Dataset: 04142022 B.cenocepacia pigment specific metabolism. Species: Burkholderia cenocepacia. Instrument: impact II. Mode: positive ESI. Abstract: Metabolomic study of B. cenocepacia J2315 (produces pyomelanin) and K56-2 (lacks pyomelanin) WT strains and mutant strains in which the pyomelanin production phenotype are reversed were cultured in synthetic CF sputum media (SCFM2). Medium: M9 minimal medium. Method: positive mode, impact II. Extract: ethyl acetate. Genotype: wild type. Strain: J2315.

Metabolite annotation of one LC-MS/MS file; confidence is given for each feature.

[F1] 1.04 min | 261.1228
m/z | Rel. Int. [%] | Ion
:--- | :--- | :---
70.065 | 23 | C4H8N+ pyrrolinium (proline/pyrrolidine immonium)
91.054 | 4 | 
98.059 | 14 | C5H8NO+
107.049 | 61 | C7H7O+ hydroxybenzyl
113.070 | 12 | C5H9N2O+
119.049 | 5 | C8H7O+
136.075 | 50 | C8H10NO+ tyrosine immonium
154.073 | 17 | C7H10N2O2+•
155.081 | 12 | C7H11N2O2+ from *C1N=C(O)C2CCCN2C1=O
261.123 | 100 | C14H17N2O3+ (precursor)
Assignment: [M+H]+ of cyclo(tyrosyl-prolyl) (C14H16N2O3); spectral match. O=C1C(Cc2ccc(O)cc2)N=C(O)C2CCCN12. (Organic acids and derivatives > Carboxylic acids and derivatives)

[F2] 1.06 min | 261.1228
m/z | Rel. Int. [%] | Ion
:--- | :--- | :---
70.065 | 29 | C4H8N+ pyrrolinium (proline/pyrrolidine immonium)
91.053 | 8 | C7H7+ benzyl/tropylium
98.059 | 15 | C5H8NO+
107.049 | 67 | C7H7O+ hydroxybenzyl
108.051 | 8 | 
113.071 | 10 | C5H9N2O+
119.048 | 9 | C8H7O+
136.075 | 47 | C8H10NO+ tyrosine immonium
147.043 | 4 | C9H7O2+
154.073 | 21 | C7H10N2O2+•
155.080 | 12 | C7H11N2O2+ from *C1N=C(O)C2CCCN2C1=O
261.124 | 100 | C14H17N2O3+ (precursor)
Assignment: Putatively cyclo(tyrosyl-prolyl) (C14H16N2O3, [M+H]+): C12CCCN1C(=O)C(Cc1ccc(O)cc1)N=C2O Isomers are not excluded. Belongs to Organic acids and derivatives > Carboxylic acids and derivatives.

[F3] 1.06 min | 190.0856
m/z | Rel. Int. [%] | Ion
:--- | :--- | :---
103.054 | 4 | C8H7+ (C3H5NO2 lost)
115.054 | 4 | C9H7+ (C2H5NO2 lost)
117.058 | 8 | 
118.064 | 16 | C8H8N+ (C3H4O2 lost)
130.065 | 100 | C9H8N+ (C2H4O2 lost)
131.069 | 11 | 
132.080 | 4 | C9H10N+ (C2H2O2 lost)
143.072 | 13 | C10H9N+•
144.080 | 40 | C10H10N+ (CH2O2 lost)
145.085 | 4 | 
155.060 | 3 | 
160.076 | 3 | C10H10NO+ (CH2O lost)
172.075 | 21 | C11H10NO+ (H2O lost)
190.086 | 10 | C11H12NO2+ (precursor)
Assignment: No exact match. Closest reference: Indolelactic acid, O=C(O)C(O)Cc1c[nH]c2ccccc12 ([M+H]+ 206.0812), shifted by -15.9949 (-O). 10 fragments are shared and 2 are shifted. Likely C11H11NO2, observed as [M+H]+. Likely change: one oxygen fewer (a deoxy form). The formula is firmer than the structure.

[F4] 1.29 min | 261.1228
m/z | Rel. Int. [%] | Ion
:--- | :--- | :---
70.065 | 26 | C4H8N+ pyrrolinium (proline/pyrrolidine immonium)
91.054 | 8 | 
98.060 | 17 | C5H8NO+
107.049 | 63 | C7H7O+ hydroxybenzyl
113.071 | 9 | C5H9N2O+
119.049 | 7 | C8H7O+
136.076 | 47 | C8H10NO+ tyrosine immonium
147.044 | 4 | C9H7O2+
154.073 | 17 | C7H10N2O2+•
155.082 | 13 | C7H11N2O2+ from *C1N=C(O)C2CCCN2C1=O
233.127 | 5 | C13H17N2O2+ (CO lost)
261.123 | 100 | C14H17N2O3+ (precursor)
Assignment: Putatively cyclo(tyrosyl-prolyl) (C14H16N2O3, [M+H]+): O=C1C(Cc2ccc(O)cc2)N=C(O)C2CCCN12 Stereochemistry is not determined. Belongs to Organic acids and derivatives / Carboxylic acids and derivatives.

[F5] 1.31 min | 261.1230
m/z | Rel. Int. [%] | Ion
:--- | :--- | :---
70.065 | 22 | C4H8N+ pyrrolinium (proline/pyrrolidine immonium)
91.054 | 6 | C7H7+ benzyl/tropylium
98.060 | 13 | C5H8NO+
107.049 | 55 | C7H7O+ hydroxybenzyl
108.053 | 6 | 
113.071 | 8 | C5H9N2O+
119.049 | 7 | C8H7O+
136.076 | 46 | C8H10NO+ tyrosine immonium
137.079 | 4 | 
147.044 | 4 | C9H7O2+
154.073 | 13 | C7H10N2O2+•
155.081 | 12 | C7H11N2O2+ from *C1N=C(O)C2CCCN2C1=O
233.128 | 4 | C13H17N2O2+ (CO lost)
261.123 | 100 | C14H17N2O3+ (precursor)
Assignment: Level 2: cyclo(tyrosyl-prolyl) | C14H16N2O3 | [M+H]+ | O=C1C(Cc2ccc(O)cc2)N=C(O)C2CCCN12. Belongs to Carboxylic acids and derivatives.

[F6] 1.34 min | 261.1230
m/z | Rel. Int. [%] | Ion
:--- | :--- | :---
70.065 | 23 | C4H8N+ pyrrolinium (proline/pyrrolidine immonium)
91.054 | 9 | C7H7+ benzyl/tropylium
98.060 | 12 | C5H8NO+
107.049 | 52 | C7H7O+ hydroxybenzyl
108.053 | 5 | 
113.071 | 11 | C5H9N2O+
119.049 | 4 | C8H7O+
136.076 | 45 | C8H10NO+ tyrosine immonium
137.078 | 6 | 
154.073 | 13 | C7H10N2O2+•
155.081 | 12 | C7H11N2O2+ from *C1N=C(O)C2CCCN2C1=O
261.123 | 100 | C14H17N2O3+ (precursor)
Assignment: [M+H]+ of cyclo(tyrosyl-prolyl) (C14H16N2O3); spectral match. O=C1C(Cc2ccc(O)cc2)N=C(O)C2CCCN12. Compound class: Organic acids and derivatives / Carboxylic acids and derivatives.

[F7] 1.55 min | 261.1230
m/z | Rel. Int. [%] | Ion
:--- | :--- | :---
70.065 | 23 | C4H8N+ pyrrolinium (proline/pyrrolidine immonium)
91.054 | 7 | C7H7+ benzyl/tropylium
98.060 | 15 | C5H8NO+
107.049 | 65 | C7H7O+ hydroxybenzyl
108.052 | 4 | 
113.071 | 9 | C5H9N2O+
119.050 | 7 | C8H7O+
136.075 | 44 | C8H10NO+ tyrosine immonium
137.078 | 5 | 
147.043 | 3 | C9H7O2+
154.073 | 17 | C7H10N2O2+•
155.081 | 13 | C7H11N2O2+ from *C1N=C(O)C2CCCN2C1=O
233.128 | 4 | C13H17N2O2+ (CO lost)
261.123 | 100 | C14H17N2O3+ (precursor)
Assignment: [M+H]+ of cyclo(tyrosyl-prolyl) (C14H16N2O3); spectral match. O=C1C(Cc2ccc(O)cc2)N=C(O)C2CCCN12. Compound class: Organic acids and derivatives / Carboxylic acids and derivatives.

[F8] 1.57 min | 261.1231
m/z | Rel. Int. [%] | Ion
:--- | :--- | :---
70.065 | 24 | C4H8N+ pyrrolinium (proline/pyrrolidine immonium)
91.054 | 10 | C7H7+ benzyl/tropylium
98.059 | 15 | C5H8NO+
107.049 | 65 | C7H7O+ hydroxybenzyl
108.052 | 4 | 
113.071 | 9 | C5H9N2O+
119.049 | 6 | C8H7O+
136.075 | 46 | C8H10NO+ tyrosine immonium
137.078 | 4 | 
147.043 | 4 | C9H7O2+
154.074 | 18 | C7H10N2O2+•
155.081 | 13 | C7H11N2O2+ from *C1N=C(O)C2CCCN2C1=O
233.129 | 5 | C13H17N2O2+ (CO lost)
261.123 | 100 | C14H17N2O3+ (precursor)
Assignment: C14H16N2O3, seen as [M+H]+. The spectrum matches cyclo(tyrosyl-prolyl), O=C1C(Cc2ccc(O)cc2)N=C(O)C2CCCN12 (MSI level 2). (Organic acids and derivatives > Carboxylic acids and derivatives)

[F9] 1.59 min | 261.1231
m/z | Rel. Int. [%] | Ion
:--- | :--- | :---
70.065 | 21 | C4H8N+ pyrrolinium (proline/pyrrolidine immonium)
91.054 | 8 | C7H7+ benzyl/tropylium
98.059 | 13 | C5H8NO+
107.049 | 61 | C7H7O+ hydroxybenzyl
108.052 | 4 | 
113.071 | 10 | C5H9N2O+
119.049 | 5 | C8H7O+
136.076 | 50 | C8H10NO+ tyrosine immonium
137.078 | 5 | 
147.044 | 3 | C9H7O2+
154.074 | 15 | C7H10N2O2+•
155.081 | 13 | C7H11N2O2+ from *C1N=C(O)C2CCCN2C1=O
233.127 | 4 | C13H17N2O2+ (CO lost)
261.123 | 100 | C14H17N2O3+ (precursor)
Assignment: [M+H]+ of cyclo(tyrosyl-prolyl) (C14H16N2O3); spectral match. O=C1C(Cc2ccc(O)cc2)N=C(O)C2CCCN12. Belongs to Carboxylic acids and derivatives.

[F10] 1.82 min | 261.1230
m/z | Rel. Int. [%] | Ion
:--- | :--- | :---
70.065 | 18 | C4H8N+ pyrrolinium (proline/pyrrolidine immonium)
91.054 | 6 | C7H7+ benzyl/tropylium
98.060 | 13 | C5H8NO+
107.049 | 55 | C7H7O+ hydroxybenzyl
108.052 | 5 | 
113.071 | 10 | C5H9N2O+
119.049 | 5 | C8H7O+
136.075 | 49 | C8H10NO+ tyrosine immonium
137.079 | 5 | 
153.066 | 3 | C7H9N2O2+ from *C1N=C(O)C2CCCN2C1=O
154.073 | 15 | C7H10N2O2+•
155.081 | 13 | C7H11N2O2+ from *C1N=C(O)C2CCCN2C1=O
233.128 | 4 | C13H17N2O2+ (CO lost)
261.123 | 100 | C14H17N2O3+ (precursor)
Assignment: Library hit: cyclo(tyrosyl-prolyl); C14H16N2O3; [M+H]+; O=C1C(Cc2ccc(O)cc2)N=C(O)C2CCCN12. (Organic acids and derivatives / Carboxylic acids and derivatives)

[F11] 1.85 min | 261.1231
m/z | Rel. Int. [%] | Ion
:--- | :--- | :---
70.065 | 22 | C4H8N+ pyrrolinium (proline/pyrrolidine immonium)
91.054 | 6 | C7H7+ benzyl/tropylium
98.060 | 12 | C5H8NO+
107.049 | 57 | C7H7O+ hydroxybenzyl
108.053 | 4 | 
113.071 | 9 | C5H9N2O+
119.049 | 7 | C8H7O+
136.075 | 51 | C8H10NO+ tyrosine immonium
137.079 | 6 | 
147.043 | 3 | C9H7O2+
154.073 | 16 | C7H10N2O2+•
155.081 | 10 | C7H11N2O2+ from *C1N=C(O)C2CCCN2C1=O
233.128 | 5 | C13H17N2O2+ (CO lost)
261.123 | 100 | C14H17N2O3+ (precursor)
Assignment: C14H16N2O3, seen as [M+H]+. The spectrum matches cyclo(tyrosyl-prolyl), O=C1C(Cc2ccc(O)cc2)N=C(O)C2CCCN12 (MSI level 2). No standard was run, so an isomer is possible. Class: Organic acids and derivatives > Carboxylic acids and derivatives.

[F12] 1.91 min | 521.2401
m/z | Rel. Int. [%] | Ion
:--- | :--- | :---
70.065 | 8 | C4H8N+
107.048 | 5 | C7H7O+
136.076 | 17 | C8H10NO+
147.044 | 2 | 
154.073 | 2 | 
155.081 | 7 | C7H11N2O2+
233.128 | 3 | 
261.123 | 100 | C14H17N2O3+
262.126 | 17 | 
291.146 | 4 | 
Assignment: Ion formula C28H33N4O6+; adduct and structure open. Likely class: Carboxylic acids and derivatives.

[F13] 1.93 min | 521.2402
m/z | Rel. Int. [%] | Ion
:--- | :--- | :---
70.065 | 10 | C4H8N+
107.049 | 4 | C7H7O+
136.075 | 16 | C8H10NO+
154.073 | 2 | 
155.081 | 7 | C7H11N2O2+
233.129 | 4 | 
261.123 | 100 | C14H17N2O3+
262.127 | 14 | 
291.146 | 3 | 
Assignment: Ion formula C28H33N4O6+; adduct and structure open. Likely class: Carboxylic acids and derivatives.

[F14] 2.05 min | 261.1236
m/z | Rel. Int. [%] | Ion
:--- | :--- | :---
70.065 | 19 | C4H8N+ pyrrolinium (proline/pyrrolidine immonium)
91.054 | 6 | C7H7+ benzyl/tropylium
98.060 | 16 | C5H8NO+
107.049 | 56 | C7H7O+ hydroxybenzyl
108.052 | 5 | 
113.071 | 8 | C5H9N2O+
119.049 | 9 | C8H7O+
136.075 | 51 | C8H10NO+ tyrosine immonium
137.078 | 5 | 
147.043 | 5 | C9H7O2+
154.073 | 14 | C7H10N2O2+•
155.081 | 12 | C7H11N2O2+ from *C1N=C(O)C2CCCN2C1=O
233.129 | 5 | C13H17N2O2+ (CO lost)
261.123 | 100 | C14H17N2O3+ (precursor)
Assignment: Putatively cyclo(tyrosyl-prolyl) (C14H16N2O3, [M+H]+): O=C1C(Cc2ccc(O)cc2)N=C(O)C2CCCN12. Class: Organic acids and derivatives > Carboxylic acids and derivatives.

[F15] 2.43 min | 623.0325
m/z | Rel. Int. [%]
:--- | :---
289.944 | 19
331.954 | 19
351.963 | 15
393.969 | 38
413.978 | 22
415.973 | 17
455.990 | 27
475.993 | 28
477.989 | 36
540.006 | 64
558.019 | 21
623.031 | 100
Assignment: No annotation.

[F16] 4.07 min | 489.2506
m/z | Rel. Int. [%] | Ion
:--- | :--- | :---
70.065 | 7 | C4H8N+
120.080 | 13 | C8H10N+
217.134 | 4 | 
244.094 | 13 | C12H12N4O2+•
245.129 | 100 | C14H17N2O2+
246.131 | 11 | 
Assignment: Ion formula C28H33N4O4+; adduct and structure open. Likely class: Carboxylic acids and derivatives.

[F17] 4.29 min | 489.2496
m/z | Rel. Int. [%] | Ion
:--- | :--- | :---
70.065 | 7 | C4H8N+
120.081 | 15 | C8H10N+
154.075 | 5 | 
244.094 | 8 | 
245.128 | 100 | C14H17N2O2+
246.130 | 15 | 
291.147 | 5 | C19H19N2O+
Assignment: Ion formula C28H33N4O4+; adduct and structure open. Likely class: Carboxylic acids and derivatives.

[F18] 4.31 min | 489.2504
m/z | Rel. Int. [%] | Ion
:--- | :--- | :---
70.065 | 8 | C4H8N+
120.080 | 14 | C8H10N+
217.133 | 4 | 
244.095 | 6 | 
245.129 | 100 | C14H17N2O2+
246.132 | 15 | 
291.144 | 6 | C14H19N4O3+
Assignment: Ion formula C28H33N4O4+; adduct and structure open. Likely class: Carboxylic acids and derivatives.

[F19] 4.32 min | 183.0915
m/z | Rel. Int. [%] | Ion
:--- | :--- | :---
91.054 | 1 | C7H7+ (C5H4N2 lost)
115.054 | 22 | C9H7+ (C3H4N2 lost)
116.057 | 2 | 
142.065 | 6 | C10H8N+ (C2H3N lost)
167.061 | 1 | C11H7N2+ (CH4 lost)
168.067 | 4 | C11H8N2+•
169.057 | 2 | 
183.092 | 100 | C12H11N2+ (precursor)
Assignment: Harman, Cc1nccc2c1[nH]c1ccccc12; C12H10N2, [M+H]+. No standard was run. Likely class: Harmala alkaloids.
Ranked candidates for C12H10N2 [M+H]+: Harman, Cc1nccc2c1[nH]c1ccccc12, p=0.92; something else, p=0.08

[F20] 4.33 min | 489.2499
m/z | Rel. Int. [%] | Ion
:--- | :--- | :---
70.066 | 10 | C4H8N+
120.081 | 13 | C8H10N+
154.073 | 4 | 
217.136 | 5 | 
245.128 | 100 | C14H17N2O2+
246.132 | 17 | 
291.146 | 5 | 
Assignment: Ion formula C28H33N4O4+; adduct and structure open. Likely class: Carboxylic acids and derivatives.

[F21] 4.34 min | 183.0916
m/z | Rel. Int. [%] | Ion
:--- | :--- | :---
91.054 | 2 | C7H7+ (C5H4N2 lost)
115.054 | 28 | C9H7+ (C3H4N2 lost)
116.057 | 3 | 
129.070 | 1 | 
140.050 | 1 | 
142.065 | 7 | C10H8N+ (C2H3N lost)
143.069 | 1 | 
151.046 | 1 | 
156.079 | 1 | 
167.060 | 1 | 
168.067 | 6 | C11H8N2+•
169.057 | 1 | 
181.077 | 1 | 
183.091 | 100 | C12H11N2+ (precursor)
Assignment: Harman, Cc1nccc2c1[nH]c1ccccc12; C12H10N2, [M+H]+. No standard was run. Likely class: Harmala alkaloids.
Ranked candidates for C12H10N2 [M+H]+: Harman, Cc1nccc2c1[nH]c1ccccc12, p=0.93; something else, p=0.07

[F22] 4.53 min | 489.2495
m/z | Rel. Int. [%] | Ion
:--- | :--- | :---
70.065 | 8 | C4H8N+
120.081 | 15 | C8H10N+
154.073 | 3 | 
155.014 | 2 | 
217.135 | 4 | 
245.129 | 100 | C14H17N2O2+
246.132 | 15 | 
291.146 | 5 | 
Assignment: Ion formula C28H33N4O4+; adduct and structure open. Likely class: Carboxylic acids and derivatives.

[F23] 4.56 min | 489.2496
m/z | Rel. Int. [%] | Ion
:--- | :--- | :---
70.065 | 7 | C4H8N+
120.081 | 14 | C8H10N+
154.073 | 3 | 
217.133 | 3 | 
245.128 | 100 | C14H17N2O2+
246.131 | 13 | 
291.144 | 3 | 
Assignment: Ion formula C28H33N4O4+; adduct and structure open. Likely class: Carboxylic acids and derivatives.

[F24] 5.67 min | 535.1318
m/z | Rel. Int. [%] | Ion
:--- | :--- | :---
123.066 | 4 | 
153.000 | 5 | 
290.138 | 6 | 
291.144 | 21 | 
371.118 | 8 | 
425.146 | 52 | 
426.148 | 10 | 
427.107 | 12 | 
437.147 | 4 | 
455.103 | 9 | 
459.080 | 8 | C17H12FN8O7+ (C3H8O2 lost)
489.127 | 6 | C19H18FN8O7+ (CH2O2 lost)
533.167 | 7 | 
535.131 | 100 | C20H20FN8O9+ (precursor)
Assignment: Formula C20H19FN8O9 ([M+H]+), rings plus double bonds: 15. No structure assigned.

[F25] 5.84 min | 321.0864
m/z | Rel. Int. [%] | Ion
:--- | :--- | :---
247.086 | 6 | C16H11N2O+ (C2H2O3 lost)
258.078 | 7 | C17H10N2O+•
259.087 | 32 | C17H11N2O+ (CH2O3 lost)
260.088 | 5 | 
277.098 | 8 | C17H13N2O2+ (CO2 lost)
285.067 | 8 | 
303.076 | 45 | C18H11N2O3+ (H2O lost)
304.078 | 10 | 
321.086 | 100 | C18H13N2O4+ (precursor)
Assignment: Ion C18H13N2O4+, likely [M+H]+ of C18H12N2O4; structure open.

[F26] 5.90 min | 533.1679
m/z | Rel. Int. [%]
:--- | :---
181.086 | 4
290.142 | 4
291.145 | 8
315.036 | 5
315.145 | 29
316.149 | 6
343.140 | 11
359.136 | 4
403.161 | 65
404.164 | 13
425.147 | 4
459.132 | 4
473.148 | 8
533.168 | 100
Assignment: No annotation.

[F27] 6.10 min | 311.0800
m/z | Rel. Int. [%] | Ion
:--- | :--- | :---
92.049 | 40 | C6H6N+
108.044 | 60 | C6H6NO+
109.047 | 5 | 
127.050 | 5 | C5H7N2O2+
154.061 | 10 | C6H8N3O2+
155.068 | 6 | 
156.011 | 29 | C6H6NO2S+
156.076 | 83 | C6H10N3O2+
157.079 | 6 | 
173.058 | 8 | 
218.022 | 6 | C6H8N3O4S+ (C6H7N lost)
230.080 | 4 | 
245.103 | 5 | C12H13N4O2+ (H2O2S lost)
311.080 | 100 | C12H15N4O4S+ (precursor)
Assignment: Level 2: Sulfadimethoxine | C12H14N4O4S | [M+H]+ | COc1cc(NS(=O)(=O)c2ccc(N)cc2)nc(OC)n1 Ambiguous: Sulfadoxine (COc1ncnc(NS(=O)(=O)c2ccc(N)cc2)c1OC) fits too. Class: Benzenoids / Benzene and substituted derivatives.

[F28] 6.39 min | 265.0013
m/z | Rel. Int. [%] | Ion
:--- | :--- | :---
170.993 | 9 | C7H7OS2+ (C2H6O2S lost)
184.971 | 7 | C7H5O2S2+ (C2H8OS lost)
185.009 | 9 | C8H9OS2+ (CH4O2S lost)
213.003 | 19 | C9H9O2S2+ (H4OS lost)
216.944 | 60 | C7H5O2S3+ (C2H8O lost)
217.948 | 7 | 
230.960 | 30 | C8H7O2S3+ (CH6O lost)
231.968 | 100 | C8H8O2S3+•
232.970 | 13 | 
233.964 | 12 | 
246.991 | 65 | C9H11O2S3+ (H2O lost)
247.995 | 9 | 
248.988 | 9 | 
265.002 | 58 | C9H13O3S3+ (precursor)
Assignment: Ion C9H13O3S3+, likely [M+H]+ of C9H12O3S3; structure open. Likely class: Phenols.

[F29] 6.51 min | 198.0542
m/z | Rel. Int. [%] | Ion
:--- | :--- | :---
115.054 | 16 | C9H7+ (C3HNO2 lost)
116.050 | 5 | C8H6N+ (C4H2O2 lost)
142.064 | 5 | C10H8N+ (C2O2 lost)
170.060 | 25 | C11H8NO+ (CO lost)
198.055 | 100 | C12H8NO2+ (precursor)
Assignment: Ion C12H8NO2+, likely [M+H]+ of C12H7NO2; structure open.

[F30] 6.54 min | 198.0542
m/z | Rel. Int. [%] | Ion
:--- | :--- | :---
115.054 | 11 | C9H7+ (C3HNO2 lost)
142.064 | 5 | C10H8N+ (C2O2 lost)
170.060 | 22 | C11H8NO+ (CO lost)
198.055 | 100 | C12H8NO2+ (precursor)
Assignment: Ion C12H8NO2+, likely [M+H]+ of C12H7NO2; structure open.

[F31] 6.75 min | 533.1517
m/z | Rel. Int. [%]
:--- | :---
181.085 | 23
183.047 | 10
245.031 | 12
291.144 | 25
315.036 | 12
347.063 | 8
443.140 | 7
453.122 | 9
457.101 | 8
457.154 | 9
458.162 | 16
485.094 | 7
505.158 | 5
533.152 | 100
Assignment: Unknown.

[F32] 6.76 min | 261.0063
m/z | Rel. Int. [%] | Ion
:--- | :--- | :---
123.026 | 18 | C7H7S+
124.034 | 20 | C7H8S+•
138.049 | 14 | C8H10S+•
156.006 | 13 | C7H8S2+•
171.029 | 17 | C8H11S2+ (C2H2O2S lost)
184.001 | 19 | C8H8OS2+•
185.007 | 13 | C8H9OS2+ (C2H4OS lost)
199.024 | 69 | C9H11OS2+ (CH2OS lost)
211.996 | 54 | C9H8O2S2+•
213.002 | 22 | C9H9O2S2+ (CH4S lost)
227.019 | 59 | C10H11O2S2+ (H2S lost)
230.960 | 41 | C8H7O2S3+ (C2H6 lost)
245.984 | 26 | C9H10O2S3+•
261.007 | 100 | C10H13O2S3+ (precursor)
Assignment: Ion formula C10H13O2S3+; adduct and structure open. Likely class: Organooxygen compounds.

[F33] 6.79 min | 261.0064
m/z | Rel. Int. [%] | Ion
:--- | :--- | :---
123.026 | 22 | C7H7S+
124.033 | 20 | C7H8S+•
138.049 | 12 | C8H10S+•
156.007 | 12 | C7H8S2+•
171.029 | 18 | C8H11S2+ (C2H2O2S lost)
184.001 | 28 | C8H8OS2+•
198.988 | 17 | C8H7O2S2+ (C2H6S lost)
199.024 | 75 | C9H11OS2+ (CH2OS lost)
211.995 | 55 | C9H8O2S2+•
213.002 | 28 | C9H9O2S2+ (CH4S lost)
227.019 | 55 | C10H11O2S2+ (H2S lost)
230.960 | 42 | C8H7O2S3+ (C2H6 lost)
245.983 | 34 | C9H10O2S3+•
261.007 | 100 | C10H13O2S3+ (precursor)
Assignment: Ion formula C10H13O2S3+; adduct and structure open. Likely class: Organooxygen compounds.
